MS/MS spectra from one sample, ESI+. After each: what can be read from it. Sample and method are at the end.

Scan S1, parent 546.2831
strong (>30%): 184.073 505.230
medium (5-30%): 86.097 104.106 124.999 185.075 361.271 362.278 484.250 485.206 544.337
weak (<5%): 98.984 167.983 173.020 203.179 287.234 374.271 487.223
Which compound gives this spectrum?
Ion C26H45NO9P+, likely [M+H]+ of C26H44NO9P; structure open. Confidence 0.90. It comes off at 371 s.
Annotated peaks: 361.271 C23H37O3+ (C3H8NO6P lost); 184.073 C5H15NO4P+; 124.999 C2H6O4P+; 104.106 C5H14NO+; 98.984 H4O4P+

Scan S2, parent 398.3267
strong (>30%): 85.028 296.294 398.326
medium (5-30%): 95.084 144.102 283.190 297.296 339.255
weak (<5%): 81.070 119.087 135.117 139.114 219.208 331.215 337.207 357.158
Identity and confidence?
Composition C23H44NO4+; not identified further. Confidence 1.00. It comes off at 382 s.
Annotated peaks: 398.326 C23H44NO4+ (precursor); 296.294 C19H38NO+ (C4H6O3 lost); 283.190 C16H27O4+ (C7H17N lost); 144.102 C7H14NO2+; 135.117 C10H15+; 85.028 C4H5O2+; 81.070 C6H9+

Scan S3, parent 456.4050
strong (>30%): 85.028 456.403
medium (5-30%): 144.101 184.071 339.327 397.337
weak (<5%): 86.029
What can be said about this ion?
Composition C27H54NO4+; not identified further. Confidence 1.00. It comes off at 489 s.
Annotated peaks: 456.403 C27H54NO4+ (precursor); 144.101 C7H14NO2+; 85.028 C4H5O2+

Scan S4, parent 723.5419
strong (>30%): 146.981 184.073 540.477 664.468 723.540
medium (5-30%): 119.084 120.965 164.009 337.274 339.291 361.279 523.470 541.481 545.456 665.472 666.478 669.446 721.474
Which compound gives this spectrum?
Composition C39H77N2NaO6P+; not identified further. Confidence 0.99. It comes off at 562 s.
Annotated peaks: 723.540 C39H77N2NaO6P+ (precursor); 666.478 C36H70NNaO6P+ (C3H7N lost); 664.468 C36H68NNaO6P+ (C3H9N lost); 540.477 C36H62NO2+ (C3H15NNaO4P lost); 361.279 C20H38N2NaO2+; 146.981 C2H5NaO4P+

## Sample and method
Organism: Mus musculus
MS platform: impact
Preparation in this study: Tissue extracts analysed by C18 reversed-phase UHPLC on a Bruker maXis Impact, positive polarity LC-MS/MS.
Material: cervix
Treatment: Candida colonization
Method: C18 RP-UHPLC positive maXis Impact
